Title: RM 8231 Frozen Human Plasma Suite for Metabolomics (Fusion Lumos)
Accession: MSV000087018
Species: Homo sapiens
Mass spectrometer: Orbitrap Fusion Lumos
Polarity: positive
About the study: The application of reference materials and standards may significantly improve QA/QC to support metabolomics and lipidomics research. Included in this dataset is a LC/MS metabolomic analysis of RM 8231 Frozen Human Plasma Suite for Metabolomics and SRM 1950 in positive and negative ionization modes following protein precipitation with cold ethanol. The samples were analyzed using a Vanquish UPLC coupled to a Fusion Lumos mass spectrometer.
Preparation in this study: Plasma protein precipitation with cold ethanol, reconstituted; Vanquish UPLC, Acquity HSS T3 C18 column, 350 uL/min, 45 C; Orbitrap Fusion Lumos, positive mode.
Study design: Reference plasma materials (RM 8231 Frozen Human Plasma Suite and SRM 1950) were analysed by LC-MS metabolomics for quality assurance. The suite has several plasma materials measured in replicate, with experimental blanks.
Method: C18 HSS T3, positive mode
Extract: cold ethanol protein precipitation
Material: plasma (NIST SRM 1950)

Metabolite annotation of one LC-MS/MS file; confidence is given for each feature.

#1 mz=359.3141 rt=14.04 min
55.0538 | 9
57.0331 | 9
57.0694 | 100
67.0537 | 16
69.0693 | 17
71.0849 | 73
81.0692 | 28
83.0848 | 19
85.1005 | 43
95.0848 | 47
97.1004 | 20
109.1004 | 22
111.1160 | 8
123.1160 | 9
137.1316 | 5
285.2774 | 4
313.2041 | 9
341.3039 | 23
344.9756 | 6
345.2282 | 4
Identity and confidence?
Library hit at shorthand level: MG 18:0 | C21H42O4 | [M+H]+.
Assigned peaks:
- 137.1316 C10H17+
- 123.1160 C9H15+
- 111.1160 C8H15+
- 109.1004 C8H13+
- 97.1004 C7H13+
- 95.0848 C7H11+
- 85.1005 C6H13+
- 83.0848 C6H11+
- 81.0692 C6H9+
- 71.0849 C5H11+
- 69.0693 C5H9+
- 67.0537 C5H7+
- 57.0694 C4H9+
- 57.0331 C3H5O+
- 55.0538 C4H7+

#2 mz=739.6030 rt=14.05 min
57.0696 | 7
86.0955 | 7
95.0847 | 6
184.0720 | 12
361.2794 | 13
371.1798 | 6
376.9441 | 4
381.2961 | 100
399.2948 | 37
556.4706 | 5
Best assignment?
Ion formula C42H84NaO8+; adduct and structure open. (p = 0.96).
Assigned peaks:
- 381.2961 C23H41O4+
- 184.0720 C9H12O4+•
- 95.0847 C7H11+
- 57.0696 C4H9+

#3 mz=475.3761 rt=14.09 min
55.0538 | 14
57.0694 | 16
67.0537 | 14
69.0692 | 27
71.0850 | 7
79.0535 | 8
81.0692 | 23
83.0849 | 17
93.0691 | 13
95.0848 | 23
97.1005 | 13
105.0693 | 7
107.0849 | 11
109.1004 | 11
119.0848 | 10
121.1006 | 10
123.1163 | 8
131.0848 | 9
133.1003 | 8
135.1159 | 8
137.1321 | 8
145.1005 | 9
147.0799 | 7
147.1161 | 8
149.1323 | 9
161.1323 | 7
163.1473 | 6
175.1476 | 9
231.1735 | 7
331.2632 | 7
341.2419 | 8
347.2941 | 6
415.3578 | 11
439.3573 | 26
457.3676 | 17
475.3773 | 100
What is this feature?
Ion formula C30H51O4+; adduct and structure open. (p = 0.99).
Assigned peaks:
- 475.3773 C30H51O4+ precursor
- 231.1735 C16H23O+
- 175.1476 C13H19+
- 163.1473 C12H19+
- 149.1323 C11H17+
- 147.1161 C11H15+
- 147.0799 C10H11O+
- 145.1005 C11H13+
- 137.1321 C10H17+
- 135.1159 C10H15+
- 133.1003 C10H13+
- 131.0848 C10H11+
- 123.1163 C9H15+
- 121.1006 C9H13+
- 119.0848 C9H11+
- 109.1004 C8H13+
- 107.0849 C8H11+
- 105.0693 C8H9+
- 97.1005 C7H13+
- 95.0848 C7H11+
- 93.0691 C7H9+
- 83.0849 C6H11+
- 81.0692 C6H9+
- 79.0535 C6H7+
- 71.0850 C5H11+
- 69.0692 C5H9+
- 67.0537 C5H7+
- 57.0694 C4H9+
- 55.0538 C4H7+

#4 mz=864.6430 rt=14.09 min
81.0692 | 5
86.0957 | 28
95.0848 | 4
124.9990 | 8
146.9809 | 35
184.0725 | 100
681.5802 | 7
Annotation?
Ion C50H91NO8P+, likely [M+H]+ of C50H90NO8P; structure open. (p = 0.95).
Assigned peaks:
- 184.0725 C5H15NO4P+
- 124.9990 C2H6O4P+
- 95.0848 C7H11+
- 86.0957 C5H12N+
- 81.0692 C6H9+

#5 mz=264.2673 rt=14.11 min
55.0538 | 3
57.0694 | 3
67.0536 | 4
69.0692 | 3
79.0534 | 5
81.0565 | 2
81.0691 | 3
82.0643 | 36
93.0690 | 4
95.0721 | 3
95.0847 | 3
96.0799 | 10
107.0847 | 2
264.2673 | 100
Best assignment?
Ion formula C18H34N+; adduct and structure open. (p = 0.96).
Assigned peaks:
- 264.2673 C18H34N+ precursor
- 107.0847 C8H11+
- 96.0799 C6H10N+
- 95.0847 C7H11+
- 93.0690 C7H9+
- 82.0643 C5H8N+
- 81.0691 C6H9+
- 79.0534 C6H7+
- 69.0692 C5H9+
- 67.0536 C5H7+
- 57.0694 C4H9+
- 55.0538 C4H7+

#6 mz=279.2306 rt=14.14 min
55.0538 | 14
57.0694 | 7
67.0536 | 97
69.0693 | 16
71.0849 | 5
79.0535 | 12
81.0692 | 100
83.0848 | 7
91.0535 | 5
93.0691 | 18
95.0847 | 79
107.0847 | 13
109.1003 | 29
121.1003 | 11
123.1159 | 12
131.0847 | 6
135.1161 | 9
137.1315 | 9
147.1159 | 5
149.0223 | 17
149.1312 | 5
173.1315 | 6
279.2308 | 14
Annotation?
Ion formula C18H31O2+; adduct and structure open. (p = 1.00).
Assigned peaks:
- 279.2308 C18H31O2+ precursor
- 149.1312 C11H17+
- 147.1159 C11H15+
- 137.1315 C10H17+
- 135.1161 C10H15+
- 131.0847 C10H11+
- 123.1159 C9H15+
- 121.1003 C9H13+
- 109.1003 C8H13+
- 107.0847 C8H11+
- 95.0847 C7H11+
- 93.0691 C7H9+
- 91.0535 C7H7+
- 83.0848 C6H11+
- 81.0692 C6H9+
- 79.0535 C6H7+
- 71.0849 C5H11+
- 69.0693 C5H9+
- 67.0536 C5H7+
- 57.0694 C4H9+
- 55.0538 C4H7+

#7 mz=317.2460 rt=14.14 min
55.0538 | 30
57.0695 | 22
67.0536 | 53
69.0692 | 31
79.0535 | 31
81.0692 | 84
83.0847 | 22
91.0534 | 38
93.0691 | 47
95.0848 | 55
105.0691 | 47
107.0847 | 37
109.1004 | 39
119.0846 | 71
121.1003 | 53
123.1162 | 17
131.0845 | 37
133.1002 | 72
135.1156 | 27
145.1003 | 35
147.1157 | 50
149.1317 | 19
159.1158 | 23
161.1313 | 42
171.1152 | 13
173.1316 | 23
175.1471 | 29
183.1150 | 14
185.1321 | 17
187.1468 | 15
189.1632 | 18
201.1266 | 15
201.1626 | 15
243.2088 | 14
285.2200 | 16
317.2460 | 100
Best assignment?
Ion formula C21H33O2+; adduct and structure open. (p = 1.00).
Assigned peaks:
- 317.2460 C21H33O2+ precursor
- 285.2200 C20H29O+
- 243.2088 C18H27+
- 201.1626 C15H21+
- 201.1266 C14H17O+
- 189.1632 C14H21+
- 187.1468 C14H19+
- 175.1471 C13H19+
- 173.1316 C13H17+
- 171.1152 C13H15+
- 161.1313 C12H17+
- 159.1158 C12H15+
- 149.1317 C11H17+
- 147.1157 C11H15+
- 145.1003 C11H13+
- 135.1156 C10H15+
- 133.1002 C10H13+
- 131.0845 C10H11+
- 123.1162 C9H15+
- 121.1003 C9H13+
- 119.0846 C9H11+
- 109.1004 C8H13+
- 107.0847 C8H11+
- 105.0691 C8H9+
- 95.0848 C7H11+
- 93.0691 C7H9+
- 91.0534 C7H7+
- 83.0847 C6H11+
- 81.0692 C6H9+
- 79.0535 C6H7+
- 69.0692 C5H9+
- 67.0536 C5H7+
- 57.0695 C4H9+
- 55.0538 C4H7+

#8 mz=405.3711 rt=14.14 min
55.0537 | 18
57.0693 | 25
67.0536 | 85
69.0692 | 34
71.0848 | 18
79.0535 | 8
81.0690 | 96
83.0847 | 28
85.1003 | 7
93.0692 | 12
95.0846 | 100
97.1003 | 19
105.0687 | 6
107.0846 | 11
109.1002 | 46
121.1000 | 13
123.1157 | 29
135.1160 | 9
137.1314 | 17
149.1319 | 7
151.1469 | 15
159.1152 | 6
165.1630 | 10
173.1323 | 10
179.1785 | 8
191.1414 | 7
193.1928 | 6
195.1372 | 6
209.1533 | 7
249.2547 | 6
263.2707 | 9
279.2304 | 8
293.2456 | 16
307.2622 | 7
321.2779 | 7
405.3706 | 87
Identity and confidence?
Ion formula C27H49O2+; adduct and structure open. (p = 0.92).
Assigned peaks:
- 405.3706 C27H49O2+ precursor
- 293.2456 C19H33O2+
- 279.2304 C18H31O2+
- 263.2707 C19H35+
- 195.1372 C12H19O2+
- 193.1928 C14H25+
- 191.1414 C13H19O+
- 179.1785 C13H23+
- 165.1630 C12H21+
- 159.1152 C12H15+
- 151.1469 C11H19+
- 149.1319 C11H17+
- 137.1314 C10H17+
- 135.1160 C10H15+
- 123.1157 C9H15+
- 121.1000 C9H13+
- 109.1002 C8H13+
- 107.0846 C8H11+
- 105.0687 C8H9+
- 97.1003 C7H13+
- 95.0846 C7H11+
- 93.0692 C7H9+
- 85.1003 C6H13+
- 83.0847 C6H11+
- 81.0690 C6H9+
- 79.0535 C6H7+
- 71.0848 C5H11+
- 69.0692 C5H9+
- 67.0536 C5H7+
- 57.0693 C4H9+
- 55.0537 C4H7+

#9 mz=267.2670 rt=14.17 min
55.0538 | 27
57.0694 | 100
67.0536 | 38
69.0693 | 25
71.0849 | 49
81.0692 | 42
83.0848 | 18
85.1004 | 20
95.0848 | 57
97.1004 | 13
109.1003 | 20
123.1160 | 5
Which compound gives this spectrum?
Ion formula C18H35O+; adduct and structure open. (p = 1.00).
Assigned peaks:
- 123.1160 C9H15+
- 109.1003 C8H13+
- 97.1004 C7H13+
- 95.0848 C7H11+
- 85.1004 C6H13+
- 83.0848 C6H11+
- 81.0692 C6H9+
- 71.0849 C5H11+
- 69.0693 C5H9+
- 67.0536 C5H7+
- 57.0694 C4H9+
- 55.0538 C4H7+

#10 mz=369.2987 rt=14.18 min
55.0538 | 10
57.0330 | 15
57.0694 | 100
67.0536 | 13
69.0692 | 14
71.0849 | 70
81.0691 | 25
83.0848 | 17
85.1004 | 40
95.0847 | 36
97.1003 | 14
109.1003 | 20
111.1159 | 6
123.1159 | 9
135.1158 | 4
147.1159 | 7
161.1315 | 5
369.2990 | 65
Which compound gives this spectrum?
Ion formula C22H41O4+; adduct and structure open. (p = 0.95).
Assigned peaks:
- 369.2990 C22H41O4+ precursor
- 161.1315 C12H17+
- 147.1159 C11H15+
- 135.1158 C10H15+
- 123.1159 C9H15+
- 111.1159 C8H15+
- 109.1003 C8H13+
- 97.1003 C7H13+
- 95.0847 C7H11+
- 85.1004 C6H13+
- 83.0848 C6H11+
- 81.0691 C6H9+
- 71.0849 C5H11+
- 69.0692 C5H9+
- 67.0536 C5H7+
- 57.0694 C4H9+
- 57.0330 C3H5O+
- 55.0538 C4H7+

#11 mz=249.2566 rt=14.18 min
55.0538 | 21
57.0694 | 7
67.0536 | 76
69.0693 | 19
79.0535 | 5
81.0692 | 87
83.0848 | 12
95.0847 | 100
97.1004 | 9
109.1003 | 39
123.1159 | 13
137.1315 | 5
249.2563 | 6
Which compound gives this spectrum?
Ion formula C18H33+; adduct and structure open. (p = 1.00).
Assigned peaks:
- 249.2563 C18H33+ precursor
- 137.1315 C10H17+
- 123.1159 C9H15+
- 109.1003 C8H13+
- 97.1004 C7H13+
- 95.0847 C7H11+
- 83.0848 C6H11+
- 81.0692 C6H9+
- 79.0535 C6H7+
- 69.0693 C5H9+
- 67.0536 C5H7+
- 57.0694 C4H9+
- 55.0538 C4H7+

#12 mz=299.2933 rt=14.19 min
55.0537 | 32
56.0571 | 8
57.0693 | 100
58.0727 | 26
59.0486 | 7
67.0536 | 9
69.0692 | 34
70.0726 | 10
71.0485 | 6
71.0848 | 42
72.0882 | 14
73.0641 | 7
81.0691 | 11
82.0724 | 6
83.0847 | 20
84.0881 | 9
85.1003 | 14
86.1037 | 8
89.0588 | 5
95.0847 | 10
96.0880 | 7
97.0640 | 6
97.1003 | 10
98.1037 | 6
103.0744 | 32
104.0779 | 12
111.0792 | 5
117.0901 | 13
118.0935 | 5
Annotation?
Ion C19H39O2+, likely [M+H]+ of C19H38O2; structure open. Class: Fatty Acyls. (p = 1.00).
Assigned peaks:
- 117.0901 C6H13O2+
- 111.0792 C7H11O+
- 103.0744 C5H11O2+
- 97.1003 C7H13+
- 97.0640 C6H9O+
- 95.0847 C7H11+
- 85.1003 C6H13+
- 83.0847 C6H11+
- 81.0691 C6H9+
- 73.0641 C4H9O+
- 71.0848 C5H11+
- 71.0485 C4H7O+
- 69.0692 C5H9+
- 67.0536 C5H7+
- 59.0486 C3H7O+
- 57.0693 C4H9+
- 55.0537 C4H7+

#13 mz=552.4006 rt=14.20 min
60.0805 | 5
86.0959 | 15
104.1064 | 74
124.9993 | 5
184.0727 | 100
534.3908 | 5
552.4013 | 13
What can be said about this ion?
Fragments are those of a lysophosphatidylcholine. Mass fits LPC 20:0, C28H58NO7P, as [M+H]+.
Assigned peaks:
- 552.4013 C28H59NO7P+ precursor
- 184.0727 C5H15NO4P+
- 124.9993 C2H6O4P+
- 104.1064 C5H14NO+
- 86.0959 C5H12N+
- 60.0805 C3H10N+

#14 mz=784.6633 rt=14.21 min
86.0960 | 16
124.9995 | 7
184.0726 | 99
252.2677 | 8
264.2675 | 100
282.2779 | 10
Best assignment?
Lipid: HexCer 18:1;O2/22:0 (C46H89NO8, [M+H]+).
Assigned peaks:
- 282.2779 C18H36NO+
- 264.2675 C18H34N+

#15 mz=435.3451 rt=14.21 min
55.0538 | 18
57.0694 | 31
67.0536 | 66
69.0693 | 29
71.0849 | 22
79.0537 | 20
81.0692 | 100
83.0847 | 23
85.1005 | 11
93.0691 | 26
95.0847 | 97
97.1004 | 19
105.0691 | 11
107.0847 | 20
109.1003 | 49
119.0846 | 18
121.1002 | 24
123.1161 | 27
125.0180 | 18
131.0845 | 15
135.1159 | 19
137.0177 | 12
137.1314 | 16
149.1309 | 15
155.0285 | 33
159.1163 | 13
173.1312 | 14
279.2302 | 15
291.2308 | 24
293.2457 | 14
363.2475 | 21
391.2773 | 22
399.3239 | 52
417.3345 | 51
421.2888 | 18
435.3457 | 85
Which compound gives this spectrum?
Ion formula C27H47O4+; adduct and structure open. (p = 0.97).
Assigned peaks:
- 435.3457 C27H47O4+ precursor
- 417.3345 C27H45O3+
- 399.3239 C27H43O2+
- 293.2457 C19H33O2+
- 279.2302 C18H31O2+
- 173.1312 C13H17+
- 159.1163 C12H15+
- 149.1309 C11H17+
- 137.1314 C10H17+
- 135.1159 C10H15+
- 131.0845 C10H11+
- 123.1161 C9H15+
- 121.1002 C9H13+
- 119.0846 C9H11+
- 109.1003 C8H13+
- 107.0847 C8H11+
- 105.0691 C8H9+
- 97.1004 C7H13+
- 95.0847 C7H11+
- 93.0691 C7H9+
- 85.1005 C6H13+
- 83.0847 C6H11+
- 81.0692 C6H9+
- 79.0537 C6H7+
- 71.0849 C5H11+
- 69.0693 C5H9+
- 67.0536 C5H7+
- 57.0694 C4H9+
- 55.0538 C4H7+

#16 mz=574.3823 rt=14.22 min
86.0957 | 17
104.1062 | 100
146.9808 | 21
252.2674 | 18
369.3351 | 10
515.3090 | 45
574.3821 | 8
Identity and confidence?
Ion C28H58NNaO7P+, likely [M+Na]+ of C28H58NO7P; structure open. (p = 0.99).
Assigned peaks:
- 574.3821 C28H58NNaO7P+ precursor
- 252.2674 C17H34N+
- 146.9808 C2H5NaO4P+
- 104.1062 C5H14NO+
- 86.0957 C5H12N+

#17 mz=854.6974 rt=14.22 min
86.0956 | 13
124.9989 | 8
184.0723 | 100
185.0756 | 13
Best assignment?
Level 3: PC O-42:3 | C50H96NO7P | [M+H]+. Only the total of carbons and double bonds is known.
Assigned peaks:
- 184.0723 C5H15NO4P+
- 124.9989 C2H6O4P+
- 86.0956 C5H12N+

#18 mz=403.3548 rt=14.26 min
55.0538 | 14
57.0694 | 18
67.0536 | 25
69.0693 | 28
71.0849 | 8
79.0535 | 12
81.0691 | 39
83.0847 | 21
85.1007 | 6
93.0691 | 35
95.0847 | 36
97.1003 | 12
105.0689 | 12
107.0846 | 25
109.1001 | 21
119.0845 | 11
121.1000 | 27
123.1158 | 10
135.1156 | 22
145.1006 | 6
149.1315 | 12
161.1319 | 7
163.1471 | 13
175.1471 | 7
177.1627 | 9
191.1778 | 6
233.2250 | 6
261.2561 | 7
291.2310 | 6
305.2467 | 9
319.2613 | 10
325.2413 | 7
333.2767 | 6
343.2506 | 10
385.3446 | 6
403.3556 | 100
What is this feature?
Ion formula C27H47O2+; adduct and structure open. (p = 1.00).
Assigned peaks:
- 403.3556 C27H47O2+ precursor
- 385.3446 C27H45O+
- 333.2767 C22H37O2+
- 319.2613 C21H35O2+
- 261.2561 C19H33+
- 233.2250 C17H29+
- 191.1778 C14H23+
- 177.1627 C13H21+
- 175.1471 C13H19+
- 163.1471 C12H19+
- 161.1319 C12H17+
- 149.1315 C11H17+
- 145.1006 C11H13+
- 135.1156 C10H15+
- 123.1158 C9H15+
- 121.1000 C9H13+
- 119.0845 C9H11+
- 109.1001 C8H13+
- 107.0846 C8H11+
- 105.0689 C8H9+
- 97.1003 C7H13+
- 95.0847 C7H11+
- 93.0691 C7H9+
- 85.1007 C6H13+
- 83.0847 C6H11+
- 81.0691 C6H9+
- 79.0535 C6H7+
- 71.0849 C5H11+
- 69.0693 C5H9+
- 67.0536 C5H7+
- 57.0694 C4H9+
- 55.0538 C4H7+
